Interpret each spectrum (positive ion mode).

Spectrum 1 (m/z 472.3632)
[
m/z=107.0491; I=3.16
m/z=125.0596; I=19.96; assignment=C7H9O2+
m/z=135.0439; I=8.95; assignment=C8H7O2+
m/z=153.0545; I=35.11; assignment=C8H9O3+
m/z=171.0650; I=100.00; assignment=C8H11O4+
]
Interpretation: Likely formula C26H46O6 ([M+NH4]+, ion C26H50NO6+). Estimated probability 0.92. Observed at 8.9 min.

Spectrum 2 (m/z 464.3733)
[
m/z=93.0698; I=3.85
m/z=111.0438; I=4.28; assignment=C6H7O2+
m/z=121.1011; I=15.67; assignment=C9H13+
m/z=134.0964; I=12.07; assignment=C9H12N+
m/z=148.1120; I=17.58; assignment=C10H14N+
m/z=149.0962; I=15.28; assignment=C10H13O+
m/z=166.1226; I=27.88; assignment=C10H16NO+
m/z=167.1066; I=13.64; assignment=C10H15O2+
m/z=176.1069; I=32.23; assignment=C11H14NO+
m/z=194.1175; I=94.24; assignment=C11H16NO2+
m/z=204.1022; I=5.52; assignment=C12H14NO2+
m/z=212.1279; I=12.15; assignment=C11H18NO3+
m/z=222.1125; I=100.00; assignment=C12H16NO3+
m/z=240.1231; I=60.79; assignment=C12H18NO4+
]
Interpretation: Ion formula C28H50NO4+; adduct and structure open. Estimated probability 0.93. Observed at 9.3 min.

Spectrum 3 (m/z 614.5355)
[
m/z=81.0700; I=16.25; assignment=C6H9+
m/z=95.0859; I=14.01; assignment=C7H11+
m/z=100.0395; I=32.45; assignment=C4H6NO2+
m/z=107.0858; I=9.85; assignment=C8H11+
m/z=250.2525; I=100.00; assignment=C17H32N+
m/z=252.2688; I=14.88; assignment=C17H34N+
m/z=268.2636; I=66.99; assignment=C17H34NO+
m/z=278.2477; I=35.50; assignment=C18H32NO+
m/z=296.2588; I=64.84; assignment=C18H34NO2+
m/z=314.2686; I=85.30; assignment=C18H36NO3+
m/z=550.5201; I=21.51; assignment=C35H68NO3+ (loss of CH2O2 + H2O)
m/z=560.5045; I=20.18; assignment=C36H66NO3+ (loss of 3 H2O)
m/z=578.5156; I=24.48; assignment=C36H68NO4+ (loss of 2 H2O)
m/z=596.5240; I=27.29; assignment=C36H70NO5+ (loss of H2O)
]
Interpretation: Ion formula C36H72NO6+; adduct and structure open. Estimated probability 1.00. Observed at 10.8 min.

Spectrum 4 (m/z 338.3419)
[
m/z=81.0701; I=12.12; assignment=C6H9+
m/z=83.0857; I=22.17; assignment=C6H11+
m/z=95.0855; I=13.79; assignment=C7H11+
m/z=97.1012; I=20.83; assignment=C7H13+
m/z=100.0757; I=25.37; assignment=C5H10NO+
m/z=109.1012; I=10.54; assignment=C8H13+
m/z=111.1169; I=9.23; assignment=C8H15+
m/z=121.1012; I=10.18; assignment=C9H13+
m/z=135.1167; I=11.30; assignment=C10H15+
m/z=142.1226; I=6.50; assignment=C8H16NO+
m/z=149.1326; I=8.06; assignment=C11H17+
m/z=303.3046; I=12.70; assignment=C22H39+ (loss of H2O + NH3)
m/z=321.3152; I=15.64; assignment=C22H41O+ (loss of NH3)
m/z=338.3418; I=100.00; assignment=C22H44NO+ (precursor)
]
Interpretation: Likely formula C22H43NO ([M+H]+, ion C22H44NO+). Estimated probability 0.96. Observed at 9.1 min.

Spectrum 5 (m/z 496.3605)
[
m/z=87.0442; I=9.07; assignment=C4H7O2+
m/z=125.1324; I=5.58; assignment=C9H17+
m/z=135.1168; I=21.01; assignment=C10H15+
m/z=149.1325; I=4.05; assignment=C11H17+
m/z=177.1638; I=69.73; assignment=C13H21+
m/z=189.1637; I=33.45; assignment=C14H21+
m/z=259.2420; I=100.00; assignment=C19H31+
m/z=331.2635; I=20.00; assignment=C22H35O2+
]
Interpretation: Likely formula C28H46O6 ([M+NH4]+, ion C28H50NO6+). Class: Prenol lipids. Estimated probability 0.98. Observed at 8.2 min.

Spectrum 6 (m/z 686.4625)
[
m/z=83.0492; I=7.18; assignment=C5H7O+
m/z=107.0491; I=15.32; assignment=C7H7O+
m/z=149.0598; I=10.82; assignment=C9H9O2+
m/z=163.1116; I=8.54; assignment=C11H15O+
m/z=173.0808; I=3.97
m/z=205.1226; I=4.40; assignment=C13H17O2+
m/z=219.1745; I=18.05; assignment=C15H23O+
m/z=279.1227; I=100.00; assignment=C15H19O5+
m/z=335.1853; I=12.79; assignment=C19H27O5+
m/z=415.1759; I=4.81; assignment=C23H27O7+
m/z=445.1856; I=59.28; assignment=C24H29O8+
m/z=501.2514; I=3.90
]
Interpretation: Likely formula C40H60O8 ([M+NH4]+, ion C40H64NO8+). Estimated probability 0.96. Observed at 8.4 min.
Chance of each structure for C40H60O8 [M+NH4]+: CC(C)(C)c1cc(CCC(=O)OCC2(COC(=O)CCc3cc(C(C)(C)C)c(O)c(C(C)(C)C)c3)COCOC2)cc(C(C)(C)C)c1O (in silico), p=0.19 | CC(COC=O)(COC(=O)CCc1cc(C(C)(C)C)c(O)c(C(C)(C)C)c1)COC(=O)CCc1cc(C(C)(C)C)c(O)c(C(C)(C)C)c1, p=0.05 | something else, p=0.76

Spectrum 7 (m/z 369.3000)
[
m/z=99.0441; I=41.89; assignment=C5H7O2+
m/z=127.0390; I=100.00; assignment=C6H7O3+
m/z=145.0495; I=13.95; assignment=C6H9O4+
]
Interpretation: Likely formula C22H40O4 ([M+H]+, ion C22H41O4+). Estimated probability 0.97. Observed at 9.1 min.

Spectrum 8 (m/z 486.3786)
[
m/z=93.0698; I=6.75; assignment=C7H9+
m/z=121.0647; I=17.40; assignment=C8H9O+
m/z=123.0803; I=17.21; assignment=C8H11O+
m/z=139.0753; I=16.39; assignment=C8H11O2+
m/z=149.0596; I=31.96; assignment=C9H9O2+
m/z=153.0909; I=6.44; assignment=C9H13O2+
m/z=167.0702; I=40.14; assignment=C9H11O3+
m/z=181.0857; I=9.77; assignment=C10H13O3+
m/z=185.0807; I=38.84; assignment=C9H13O4+
m/z=195.0650; I=100.00; assignment=C10H11O4+
m/z=199.0962; I=10.30; assignment=C10H15O4+
m/z=213.0756; I=43.58; assignment=C10H13O5+
m/z=227.0913; I=15.48; assignment=C11H15O5+
]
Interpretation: Likely formula C27H48O6 ([M+NH4]+, ion C27H52NO6+). Estimated probability 0.94. Observed at 9.4 min.

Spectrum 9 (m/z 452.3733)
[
m/z=109.1011; I=10.52; assignment=C8H13+
m/z=119.0859; I=4.53; assignment=C9H11+
m/z=121.1011; I=7.45; assignment=C9H13+
m/z=136.1120; I=63.67; assignment=C9H14N+
m/z=137.0964; I=10.44; assignment=C9H13O+
m/z=150.0913; I=26.34; assignment=C9H12NO+
m/z=155.1068; I=26.95; assignment=C9H15O2+
m/z=164.1071; I=27.12; assignment=C10H14NO+
m/z=168.1018; I=20.43; assignment=C9H14NO2+
m/z=182.1175; I=53.52; assignment=C10H16NO2+
m/z=192.1016; I=11.94; assignment=C11H14NO2+
m/z=200.1283; I=15.04; assignment=C10H18NO3+
m/z=210.1126; I=77.88; assignment=C11H16NO3+
m/z=228.1231; I=100.00; assignment=C11H18NO4+
]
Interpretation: Best ion formula, uncertain: C27H50NO4+. Estimated probability 0.76. Observed at 9.1 min.

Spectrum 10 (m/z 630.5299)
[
m/z=79.0540; I=5.71; assignment=C6H7+
m/z=81.0700; I=9.33; assignment=C6H9+
m/z=83.0857; I=6.81; assignment=C6H11+
m/z=84.1179; I=4.63
m/z=97.0646; I=5.65; assignment=C6H9O+
m/z=99.0807; I=15.88; assignment=C6H11O+
m/z=107.0856; I=4.90; assignment=C8H11+
m/z=109.1017; I=6.55; assignment=C8H13+
m/z=115.0753; I=21.22; assignment=C6H11O2+
m/z=121.1009; I=5.29; assignment=C9H13+
m/z=157.1223; I=39.09; assignment=C9H17O2+
m/z=167.9764; I=5.16
m/z=199.0397; I=5.99
m/z=323.2939; I=100.00; assignment=C21H39O2+
]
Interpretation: Ion formula C36H72NO7+; adduct and structure open. Estimated probability 0.97. Observed at 10.9 min.

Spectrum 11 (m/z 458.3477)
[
m/z=79.0544; I=3.56
m/z=81.0700; I=3.85
m/z=109.0648; I=48.54; assignment=C7H9O+
m/z=137.0597; I=6.48; assignment=C8H9O2+
m/z=153.0545; I=9.12; assignment=C8H9O3+
m/z=155.0701; I=3.16
m/z=157.0495; I=15.53; assignment=C7H9O4+
m/z=181.0494; I=100.00; assignment=C9H9O4+
m/z=199.0599; I=13.62; assignment=C9H11O5+
m/z=255.1227; I=22.05
m/z=311.1851; I=5.09
]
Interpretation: Ion formula C25H48NO6+; adduct and structure open. Estimated probability 0.94. Observed at 8.6 min.

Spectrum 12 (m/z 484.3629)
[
m/z=133.0650; I=3.67
m/z=151.0755; I=17.85; assignment=C9H11O2+
m/z=161.0595; I=3.63
m/z=179.0697; I=16.78; assignment=C10H11O3+
m/z=197.0806; I=27.64; assignment=C10H13O4+
m/z=207.0653; I=17.98; assignment=C11H11O4+
m/z=225.0757; I=100.00; assignment=C11H13O5+
]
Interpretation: Likely formula C27H46O6 ([M+NH4]+, ion C27H50NO6+). Estimated probability 0.95. Observed at 8.4 min.

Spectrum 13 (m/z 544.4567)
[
m/z=81.0702; I=11.77; assignment=C6H9+
m/z=83.0857; I=23.12; assignment=C6H11+
m/z=93.0702; I=9.72; assignment=C7H9+
m/z=97.1013; I=11.11; assignment=C7H13+
m/z=107.0856; I=18.37; assignment=C8H11+
m/z=121.1011; I=11.60; assignment=C9H13+
m/z=135.1168; I=21.48; assignment=C10H15+
m/z=153.1274; I=100.00; assignment=C10H17O+
m/z=163.1481; I=30.27; assignment=C12H19+
m/z=171.1384; I=9.40; assignment=C10H19O2+
m/z=181.1587; I=73.34; assignment=C12H21O+
m/z=185.1538; I=23.56; assignment=C11H21O2+
m/z=199.1698; I=9.45; assignment=C12H23O2+
m/z=213.1847; I=28.69; assignment=C13H25O2+
]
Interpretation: Likely formula C31H58O6 ([M+NH4]+, ion C31H62NO6+). Estimated probability 0.95. Observed at 10.9 min.

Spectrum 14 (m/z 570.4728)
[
m/z=79.0544; I=4.16; assignment=C6H7+
m/z=81.0700; I=3.47
m/z=109.0648; I=52.64; assignment=C7H9O+
m/z=137.0597; I=6.80; assignment=C8H9O2+
m/z=153.0547; I=10.72; assignment=C8H9O3+
m/z=181.0495; I=100.00; assignment=C9H9O4+
m/z=199.0598; I=28.86; assignment=C9H11O5+
]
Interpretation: Likely formula C33H60O6 ([M+NH4]+, ion C33H64NO6+). Estimated probability 0.92. Observed at 11.0 min.
Chance of each structure for C33H60O6 [M+NH4]+: tris(2-ethylhexyl) cyclohexane-1,2,4-tricarboxylate, CCCCC(CC)COC(=O)C1CCC(C(=O)OCC(CC)CCCC)C(C(=O)OCC(CC)CCCC)C1, p=0.19 | tris(2-ethylhexyl) cyclohexane-1,2,3-tricarboxylate, CCCCC(CC)COC(=O)C1CCCC(C(=O)OCC(CC)CCCC)C1C(=O)OCC(CC)CCCC, p=0.05 | tris(2-ethylhexyl) cyclohexane-1,3,5-tricarboxylate, CCCCC(CC)COC(=O)C1CC(C(=O)OCC(CC)CCCC)CC(C(=O)OCC(CC)CCCC)C1, p=0.05 | tris(6-methylheptyl) cyclohexane-1,2,4-tricarboxylate, CC(C)CCCCCOC(=O)C1CCC(C(=O)OCCCCCC(C)C)C(C(=O)OCCCCCC(C)C)C1, p=0.04 | trioctyl cyclohexane-1,2,4-tricarboxylate, CCCCCCCCOC(=O)C1CCC(C(=O)OCCCCCCCC)C(C(=O)OCCCCCCCC)C1, p=0.04 | something else, p=0.63

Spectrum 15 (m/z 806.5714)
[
m/z=86.0964; I=12.87; assignment=C5H12N+
m/z=124.9998; I=5.59; assignment=C2H6O4P+
m/z=144.1014; I=4.18; assignment=C7H14NO2+
m/z=184.0734; I=100.00; assignment=C5H15NO4P+
m/z=236.1495; I=17.09; assignment=C10H22NO5+
m/z=524.3596; I=6.12
m/z=788.6023; I=18.71
]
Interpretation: [M+H]+ of PC 38:6, C46H80NO8P (rule-based lipid annotation). Observed at 9.1 min.

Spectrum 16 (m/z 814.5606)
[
m/z=213.0916; I=15.09; assignment=C14H13O2+
m/z=215.1069; I=5.36; assignment=C14H15O2+
m/z=231.1013; I=14.92; assignment=C14H15O3+
m/z=236.1494; I=7.24; assignment=C10H22NO5+
m/z=241.0853; I=13.48; assignment=C15H13O3+
m/z=259.0967; I=29.79; assignment=C15H15O4+
m/z=277.1069; I=25.10; assignment=C15H17O5+
m/z=287.0912; I=25.17; assignment=C16H15O5+
m/z=295.1181; I=6.27; assignment=C15H19O6+
m/z=305.1021; I=28.47; assignment=C16H17O6+
m/z=323.1125; I=100.00; assignment=C16H19O7+
m/z=379.1752; I=21.78; assignment=C20H27O7+
m/z=397.1859; I=6.51
m/z=453.2472; I=5.89
]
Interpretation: Ion formula C44H81NO10P+; adduct and structure open. Estimated probability 1.00. Observed at 10.4 min.

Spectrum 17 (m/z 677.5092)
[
m/z=83.1083; I=2.50
m/z=125.0595; I=2.56; assignment=C7H9O2+
m/z=128.0319; I=11.15; assignment=C3H7NNaO3+
m/z=134.0875; I=2.50
m/z=262.1078; I=4.34; assignment=C14H16NO4+
m/z=268.2047; I=3.01
m/z=280.1175; I=3.22; assignment=C14H18NO5+
m/z=348.2508; I=4.79; assignment=C19H35NNaO3+
m/z=435.2830; I=12.68; assignment=C22H40N2NaO5+
m/z=491.8219; I=3.28
m/z=590.4761; I=13.00
m/z=677.5081; I=100.00; assignment=C37H70N2NaO7+ (precursor)
]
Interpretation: Likely formula C37H70N2O7 ([M+Na]+, ion C37H70N2NaO7+). Estimated probability 0.93. Observed at 10.8 min.
Chance of each structure for C37H70N2O7 [M+Na]+: CC(C)CCCCCCCCCCCC(=O)OC(CCCCCCCCCCCC(C)C)CC(=O)NCC(=O)NC(CO)C(=O)O, p=0.50 | NAGlySer 15:0/17:0, CCCCCCCCCCCCCCC(=O)OC(CCCCCCCC)CCCCCCCC(=O)NCC(=O)NC(CO)C(=O)O, p=0.11 | CCCC(C)CCCCCCCCCC(CC(=O)NCC(=O)NC(CO)C(=O)O)OC(=O)CCCCCCCCCCCC(C)C, p=0.04 | something else, p=0.35

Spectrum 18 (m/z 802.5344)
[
m/z=79.0544; I=5.72; assignment=C6H7+
m/z=81.0699; I=4.26; assignment=C6H9+
m/z=85.1013; I=4.93; assignment=C6H13+
m/z=86.0965; I=55.18; assignment=C5H12N+
m/z=91.0540; I=5.54; assignment=C7H7+
m/z=95.0855; I=6.34; assignment=C7H11+
m/z=131.0855; I=4.78; assignment=C10H11+
m/z=146.9817; I=95.36; assignment=C2H5NaO4P+
m/z=184.0731; I=7.78
m/z=313.2736; I=9.16; assignment=C19H37O3+
m/z=487.2228; I=6.60; assignment=C25H37NaO6P+
m/z=619.4693; I=100.00
m/z=743.4596; I=43.75; assignment=C41H69NaO8P+ (loss of C3H9N)
m/z=802.5336; I=28.49; assignment=C44H78NNaO8P+ (precursor)
]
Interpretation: Likely formula C44H78NO8P ([M+Na]+, ion C44H78NNaO8P+). Estimated probability 0.94. Observed at 8.5 min.

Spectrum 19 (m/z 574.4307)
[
m/z=123.0806; I=11.44; assignment=C8H11O+
m/z=141.0546; I=9.92; assignment=C7H9O3+
m/z=151.0756; I=38.06; assignment=C9H11O2+
m/z=167.0713; I=11.66; assignment=C9H11O3+
m/z=169.0497; I=44.97; assignment=C8H9O4+
m/z=169.0864; I=17.40; assignment=C9H13O3+
m/z=179.0694; I=8.87; assignment=C10H11O3+
m/z=195.0656; I=41.09; assignment=C10H11O4+
m/z=197.0808; I=33.64; assignment=C10H13O4+
m/z=223.0592; I=31.37; assignment=C11H11O5+
m/z=241.0708; I=100.00; assignment=C11H13O6+
m/z=259.0803; I=10.31; assignment=C11H15O7+
m/z=297.1333; I=10.41; assignment=C15H21O6+
m/z=315.1440; I=9.91; assignment=C15H23O7+
]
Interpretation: Likely formula C31H56O8 ([M+NH4]+, ion C31H60NO8+). Estimated probability 0.92. Observed at 8.6 min.

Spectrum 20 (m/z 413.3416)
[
m/z=95.0855; I=4.14; assignment=C7H11+
m/z=97.1010; I=5.34; assignment=C7H13+
m/z=173.0961; I=67.63; assignment=C12H13O+
m/z=175.1118; I=30.79; assignment=C12H15O+
m/z=187.1113; I=5.10; assignment=C13H15O+
m/z=191.1066; I=100.00; assignment=C12H15O2+
m/z=201.1274; I=8.23; assignment=C14H17O+
m/z=213.1277; I=8.08; assignment=C15H17O+
m/z=215.1429; I=8.76; assignment=C15H19O+
m/z=227.1429; I=7.33; assignment=C16H19O+
m/z=229.1586; I=4.50; assignment=C16H21O+
m/z=241.1588; I=6.70; assignment=C17H21O+
m/z=395.3308; I=52.69; assignment=C28H43O+ (loss of H2O)
m/z=413.3410; I=49.83; assignment=C28H45O2+ (precursor)
]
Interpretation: Likely formula C28H44O2 ([M+H]+, ion C28H45O2+). Class: Steroids and steroid derivatives. Estimated probability 0.96. Observed at 8.0 min.
Chance of each structure for C28H44O2 [M+H]+: CC(C)C(C)CCC(C)C1CCC2C3=C(CCC21C)C1(C)CCC(O)CC1=CC3=O (in silico), p=0.20 | something else, p=0.80

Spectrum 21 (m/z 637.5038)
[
m/z=81.0700; I=8.54; assignment=C6H9+
m/z=83.0858; I=6.67; assignment=C6H11+
m/z=95.0856; I=14.20; assignment=C7H11+
m/z=109.0646; I=7.41; assignment=C7H9O+
m/z=165.1274; I=29.88; assignment=C11H17O+
m/z=177.1276; I=9.17; assignment=C12H17O+
m/z=191.1436; I=12.71; assignment=C13H19O+
m/z=261.2216; I=21.70; assignment=C18H29O+
m/z=289.2161; I=100.00; assignment=C19H29O2+
m/z=307.2271; I=26.39; assignment=C19H31O3+
m/z=313.2737; I=57.81; assignment=C19H37O3+
m/z=363.2531; I=10.36; assignment=C22H35O4+
m/z=601.4801; I=8.59; assignment=C38H65O5+ (loss of 2 H2O)
m/z=619.4948; I=28.86; assignment=C38H67O6+ (loss of H2O)
]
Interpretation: Best ion formula, uncertain: C38H69O7+. Estimated probability 0.63. Observed at 10.3 min.

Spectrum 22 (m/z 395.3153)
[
m/z=79.0544; I=8.39; assignment=C6H7+
m/z=81.0702; I=8.38; assignment=C6H9+
m/z=97.0648; I=3.90
m/z=97.1012; I=3.02
m/z=107.0493; I=6.38; assignment=C7H7O+
m/z=125.0598; I=37.23; assignment=C7H9O2+
m/z=135.0441; I=14.99; assignment=C8H7O2+
m/z=153.0547; I=48.78; assignment=C8H9O3+
m/z=171.0652; I=100.00; assignment=C8H11O4+
]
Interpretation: Likely formula C24H42O4 ([M+H]+, ion C24H43O4+). Estimated probability 0.94. Observed at 9.0 min.

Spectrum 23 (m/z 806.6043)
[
m/z=86.0966; I=11.50; assignment=C5H12N+
m/z=124.9998; I=5.34; assignment=C2H6O4P+
m/z=144.1015; I=6.32; assignment=C7H14NO2+
m/z=184.0733; I=100.00; assignment=C5H15NO4P+
m/z=236.1492; I=33.25
m/z=482.3836; I=5.03
m/z=500.3942; I=7.16
m/z=506.3457; I=4.08
m/z=524.3586; I=12.39
m/z=788.6033; I=44.29
]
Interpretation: Level 4: C47H85NO7P+. Observed at 9.2 min.

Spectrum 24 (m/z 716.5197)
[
m/z=81.0700; I=21.18; assignment=C6H9+
m/z=83.0859; I=14.32; assignment=C6H11+
m/z=93.0698; I=10.46; assignment=C7H9+
m/z=95.0855; I=18.55; assignment=C7H11+
m/z=97.1012; I=8.84; assignment=C7H13+
m/z=109.1011; I=11.06; assignment=C8H13+
m/z=121.1012; I=13.71; assignment=C9H13+
m/z=135.1173; I=11.63; assignment=C10H15+
m/z=144.0655; I=13.01; assignment=C6H10NO3+
m/z=184.0737; I=25.59; assignment=C5H15NO4P+
m/z=339.2892; I=18.38; assignment=C21H39O3+
m/z=473.1044; I=7.64
m/z=575.5029; I=100.00; assignment=C37H67O4+
m/z=613.9438; I=7.98
]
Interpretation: Ion formula C39H75NO8P+; adduct and structure open. Class: Glycerophospholipids. Estimated probability 1.00. Observed at 9.6 min.

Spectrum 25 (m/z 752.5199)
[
m/z=81.0702; I=8.27; assignment=C6H9+
m/z=86.0966; I=41.65; assignment=C5H12N+
m/z=95.0857; I=9.61; assignment=C7H11+
m/z=97.1013; I=4.98; assignment=C7H13+
m/z=109.1013; I=6.39; assignment=C8H13+
m/z=121.1013; I=6.53; assignment=C9H13+
m/z=135.1166; I=4.76; assignment=C10H15+
m/z=146.9818; I=100.00; assignment=C2H5NaO4P+
m/z=516.3922; I=4.06
m/z=547.4688; I=15.27
m/z=563.5039; I=8.27
m/z=569.4528; I=53.86
m/z=693.4471; I=34.69; assignment=C37H67NaO8P+ (loss of C3H9N)
m/z=752.5134; I=30.08; assignment=C40H76NNaO8P+ (precursor)
]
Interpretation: Likely formula C40H76NO8P ([M+Na]+, ion C40H76NNaO8P+). Class: Glycerophospholipids. Estimated probability 0.94. Observed at 7.8 min.

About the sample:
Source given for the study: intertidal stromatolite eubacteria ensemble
Instrument: Q Exactive
Preparation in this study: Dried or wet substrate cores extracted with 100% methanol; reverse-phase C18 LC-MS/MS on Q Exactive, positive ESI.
Sample metadata: setting: Middle of pool; time: day 2; core depth: 0-1cm; method: C18 reverse phase, positive ESI, Q Exactive; extract: methanol (100%); material: stromatolite substrate core
Title: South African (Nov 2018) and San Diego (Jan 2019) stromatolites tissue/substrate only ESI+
